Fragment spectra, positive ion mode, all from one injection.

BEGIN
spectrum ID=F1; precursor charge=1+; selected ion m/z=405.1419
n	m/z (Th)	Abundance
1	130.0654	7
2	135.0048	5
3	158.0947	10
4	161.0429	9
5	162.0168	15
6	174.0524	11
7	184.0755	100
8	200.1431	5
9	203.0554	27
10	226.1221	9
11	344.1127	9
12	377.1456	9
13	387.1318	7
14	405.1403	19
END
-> Not annotated. RT = 7.9 min

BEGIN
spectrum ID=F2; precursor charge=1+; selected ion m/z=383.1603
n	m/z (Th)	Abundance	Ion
1	98.0596	3
2	182.0812	100	C9H12NO3+
3	184.0757	48	C12H10NO+ loss of C9H13NO4
4	185.0829	3
5	226.1222	8	C15H16NO+ loss of C6H7NO4
6	337.1542	5	C20H21N2O3+ loss of CH2O2
7	347.1395	5	C21H19N2O3+ loss of 2 H2O
8	355.1659	11	C20H23N2O4+ loss of CO
9	365.1498	14	C21H21N2O4+ loss of H2O
10	383.1610	65	precursor
END
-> Formula only (level 4): C21H22N2O5, [M+H]+. RT = 7.9 min

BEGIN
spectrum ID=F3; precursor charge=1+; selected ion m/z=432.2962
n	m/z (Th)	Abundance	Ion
1	55.0543	26	C4H7+
2	57.0698	29	C4H9+
3	60.0444	41	C2H6NO+
4	67.0540	32	C5H7+
5	69.0698	41	C5H9+
6	70.0284	42	C3H4NO+
7	74.0236	100	C2H4NO2+
8	81.0696	58	C6H9+
9	83.0855	22	C6H11+
10	95.0855	49	C7H11+
11	106.0646	25	C7H8N+
12	107.0487	21	C7H7O+
13	122.0599	22	C7H8NO+
14	151.0385	39	C8H7O3+
END
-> Ion formula C22H42NO7+; adduct and structure open. RT = 7.9 min

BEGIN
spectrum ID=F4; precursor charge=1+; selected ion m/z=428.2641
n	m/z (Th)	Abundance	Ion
1	43.0538	48	C3H7+
2	57.0695	32	C4H9+
3	74.0236	21	C2H4NO2+
4	80.0497	21	C5H6N+
5	85.1012	81	C6H13+
6	105.0702	20	C8H9+
7	113.0963	100	C7H13O+
8	119.0856	15	C9H11+
9	135.1166	16	C10H15+
10	147.1168	31	C11H15+
11	149.0962	16	C10H13O+
12	277.2167	16	C18H29O2+ loss of C4H9NO5
13	322.2361	33	C19H32NO3+ loss of C3H6O4
14	368.2437	99	C20H34NO5+ loss of C2H4O2
END
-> Tentative composition C22H38NO7+. RT = 7.9 min

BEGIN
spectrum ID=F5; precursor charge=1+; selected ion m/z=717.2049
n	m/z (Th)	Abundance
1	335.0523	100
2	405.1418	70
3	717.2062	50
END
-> Unknown. RT = 7.9 min

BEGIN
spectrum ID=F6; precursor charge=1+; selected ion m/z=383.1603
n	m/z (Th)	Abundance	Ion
1	182.0811	100	C9H12NO3+
2	184.0757	53	C12H10NO+ loss of C9H13NO4
3	185.0812	4
4	215.1304	14	C14H17NO+•
5	216.1373	6	C14H18NO+ loss of C7H5NO4
6	226.1214	8	C15H16NO+ loss of C6H7NO4
7	254.1173	12	C16H16NO2+ loss of C5H7NO3
8	337.1543	34	C20H21N2O3+ loss of CH2O2
9	347.1385	6	C21H19N2O3+ loss of 2 H2O
10	355.1648	75	C20H23N2O4+ loss of CO
11	365.1494	34	C21H21N2O4+ loss of H2O
12	383.1601	67	precursor
END
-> The ion is best explained as C21H23N2O5+. RT = 7.9 min

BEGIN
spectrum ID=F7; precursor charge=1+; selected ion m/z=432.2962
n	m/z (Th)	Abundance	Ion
1	46.0280	10	CH4NO+
2	55.0538	8	C4H7+
3	58.0285	14	C2H4NO+
4	60.0442	27	C2H6NO+
5	67.0538	12	C5H7+
6	69.0696	10	C5H9+
7	70.0283	9	C3H4NO+
8	74.0235	100	C2H4NO2+
9	79.0540	7	C6H7+
10	81.0697	14	C6H9+
11	83.0854	6	C6H11+
12	95.0850	12	C7H11+
13	104.0338	17	C3H6NO3+
14	151.0387	8	C8H7O3+
END
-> Ion formula C22H42NO7+; adduct and structure open. RT = 7.9 min

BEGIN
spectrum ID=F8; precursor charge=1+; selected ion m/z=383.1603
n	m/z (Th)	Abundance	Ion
1	174.0902	3
2	182.0809	60	C9H12NO3+
3	184.0757	24	C12H10NO+ loss of C9H13NO4
4	215.1304	21	C14H17NO+•
5	216.1378	18	C14H18NO+ loss of C7H5NO4
6	226.1228	3
7	254.1173	22	C16H16NO2+ loss of C5H7NO3
8	337.1546	45	C20H21N2O3+ loss of CH2O2
9	355.1653	100	C20H23N2O4+ loss of CO
10	365.1494	24	C21H21N2O4+ loss of H2O
11	383.1598	38	precursor
END
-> Ion formula C21H23N2O5+; adduct and structure open. RT = 7.9 min

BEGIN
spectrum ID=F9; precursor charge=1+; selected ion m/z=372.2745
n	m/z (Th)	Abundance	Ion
1	60.0441	27	C2H6NO+
2	67.0538	10	C5H7+
3	70.0282	8	C3H4NO+
4	74.0237	100	C2H4NO2+
5	81.0694	11	C6H9+
6	95.0851	9	C7H11+
7	104.0339	50	C3H6NO3+
8	109.1003	8	C8H13+
9	146.0443	10	C5H8NO4+
10	151.0385	8	C8H7O3+
11	292.2632	15	C19H34NO+ loss of CH4O4
12	308.2570	8	C19H34NO2+ loss of CH2O2 + H2O
13	336.2536	12	C20H34NO3+ loss of 2 H2O
14	354.2636	55	C20H36NO4+ loss of H2O
END
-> Ion formula C20H38NO5+; adduct and structure open. RT = 7.9 min

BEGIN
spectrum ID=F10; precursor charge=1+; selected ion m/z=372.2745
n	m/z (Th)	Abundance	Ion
1	43.0536	7	C3H7+
2	46.0280	17	CH4NO+
3	55.0538	20	C4H7+
4	58.0286	22	C2H4NO+
5	60.0442	36	C2H6NO+
6	67.0538	16	C5H7+
7	69.0696	10	C5H9+
8	70.0281	11	C3H4NO+
9	74.0236	100	C2H4NO2+
10	79.0543	7	C6H7+
11	81.0694	17	C6H9+
12	91.0537	7	C7H7+
13	95.0851	14	C7H11+
14	104.0339	12	C3H6NO3+
END
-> Ion formula C20H38NO5+; adduct and structure open. RT = 7.9 min

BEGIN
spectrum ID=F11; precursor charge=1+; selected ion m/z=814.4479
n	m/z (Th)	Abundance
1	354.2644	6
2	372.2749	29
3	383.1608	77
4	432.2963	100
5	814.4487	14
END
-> No confident match or formula. RT = 8.0 min

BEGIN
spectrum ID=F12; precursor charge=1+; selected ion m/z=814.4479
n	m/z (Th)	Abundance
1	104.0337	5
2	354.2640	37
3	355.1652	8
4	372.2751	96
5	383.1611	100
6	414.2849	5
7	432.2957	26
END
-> No annotation. RT = 8.0 min

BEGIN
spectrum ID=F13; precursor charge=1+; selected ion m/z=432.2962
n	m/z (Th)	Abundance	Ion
1	46.0282	7	CH4NO+
2	55.0541	10	C4H7+
3	58.0286	15	C2H4NO+
4	60.0442	29	C2H6NO+
5	67.0542	11	C5H7+
6	69.0697	8	C5H9+
7	70.0284	6	C3H4NO+
8	74.0237	100	C2H4NO2+
9	79.0543	5	C6H7+
10	81.0700	11	C6H9+
11	93.0697	5	C7H9+
12	95.0854	12	C7H11+
13	104.0340	16	C3H6NO3+
14	151.0389	7	C8H7O3+
END
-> Ion formula C22H42NO7+; adduct and structure open. RT = 8.0 min

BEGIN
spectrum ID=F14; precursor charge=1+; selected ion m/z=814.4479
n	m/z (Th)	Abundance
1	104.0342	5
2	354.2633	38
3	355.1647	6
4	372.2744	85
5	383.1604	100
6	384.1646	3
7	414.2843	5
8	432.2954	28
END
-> Unknown. RT = 8.0 min

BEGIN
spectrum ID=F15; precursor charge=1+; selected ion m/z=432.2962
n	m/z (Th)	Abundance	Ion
1	46.0282	7	CH4NO+
2	55.0541	9	C4H7+
3	57.0697	6	C4H9+
4	58.0287	12	C2H4NO+
5	60.0442	27	C2H6NO+
6	67.0541	11	C5H7+
7	69.0698	9	C5H9+
8	70.0283	6	C3H4NO+
9	74.0236	100	C2H4NO2+
10	81.0697	13	C6H9+
11	95.0854	12	C7H11+
12	104.0340	13	C3H6NO3+
13	109.1011	5	C8H13+
14	151.0389	5	C8H7O3+
END
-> Ion formula C22H42NO7+; adduct and structure open. RT = 8.0 min

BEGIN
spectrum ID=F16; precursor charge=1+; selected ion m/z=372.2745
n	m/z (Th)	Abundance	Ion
1	60.0439	17	C2H6NO+
2	69.0694	12	C5H9+
3	74.0234	100	C2H4NO2+
4	81.0698	10	C6H9+
5	95.0852	19	C7H11+
6	104.0339	43	C3H6NO3+
7	109.1010	17	C8H13+
8	146.0442	16	C5H8NO4+
9	151.0387	14	C8H7O3+
10	292.2620	14	C19H34NO+ loss of CH4O4
11	308.2593	13	C19H34NO2+ loss of CH2O2 + H2O
12	336.2536	11	C20H34NO3+ loss of 2 H2O
13	354.2641	69	C20H36NO4+ loss of H2O
14	372.2755	13	precursor
END
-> Ion formula C20H38NO5+; adduct and structure open. RT = 8.0 min

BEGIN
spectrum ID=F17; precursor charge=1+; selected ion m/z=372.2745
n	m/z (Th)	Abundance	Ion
1	41.0384	7	C3H5+
2	42.0329	7	C2H4N+
3	46.0282	10	CH4NO+
4	55.0538	11	C4H7+
5	58.0286	19	C2H4NO+
6	60.0441	18	C2H6NO+
7	67.0546	12	C5H7+
8	69.0697	17	C5H9+
9	70.0284	13	C3H4NO+
10	74.0237	100	C2H4NO2+
11	81.0698	9	C6H9+
12	93.0700	8	C7H9+
13	95.0855	12	C7H11+
14	151.0387	8	C8H7O3+
END
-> Ion formula C20H38NO5+; adduct and structure open. RT = 8.0 min

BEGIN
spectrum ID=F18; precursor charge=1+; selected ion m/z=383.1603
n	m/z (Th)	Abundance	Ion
1	130.0647	4
2	174.0907	6	C11H12NO+
3	182.0807	39	C9H12NO3+
4	184.0750	14	C12H10NO+ loss of C9H13NO4
5	214.1219	4
6	215.1299	24	C14H17NO+•
7	216.1382	16	C14H18NO+ loss of C7H5NO4
8	226.1212	4
9	254.1178	23	C16H16NO2+ loss of C5H7NO3
10	295.1456	6
11	337.1548	57	C20H21N2O3+ loss of CH2O2
12	355.1659	100	C20H23N2O4+ loss of CO
13	365.1500	39	C21H21N2O4+ loss of H2O
14	383.1605	26	precursor
END
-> Ion formula C21H23N2O5+; adduct and structure open. RT = 8.0 min

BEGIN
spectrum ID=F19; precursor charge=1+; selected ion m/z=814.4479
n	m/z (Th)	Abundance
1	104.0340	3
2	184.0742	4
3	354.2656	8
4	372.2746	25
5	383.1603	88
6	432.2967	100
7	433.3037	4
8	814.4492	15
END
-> Unassigned. RT = 8.0 min

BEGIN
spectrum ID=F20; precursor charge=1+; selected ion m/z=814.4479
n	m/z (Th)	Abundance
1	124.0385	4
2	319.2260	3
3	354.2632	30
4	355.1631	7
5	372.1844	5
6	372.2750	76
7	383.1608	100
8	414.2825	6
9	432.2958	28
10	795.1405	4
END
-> No confident match or formula. RT = 8.0 min

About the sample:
Organism: Aspergillus section Flavi
MS platform: Agilent Quadrupole Time-of-Flight LC/MS
Medium: Czapek yeast agar (CYA)
Material: agar culture plugs
Extract: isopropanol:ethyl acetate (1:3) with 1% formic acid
Time: 7 days
Data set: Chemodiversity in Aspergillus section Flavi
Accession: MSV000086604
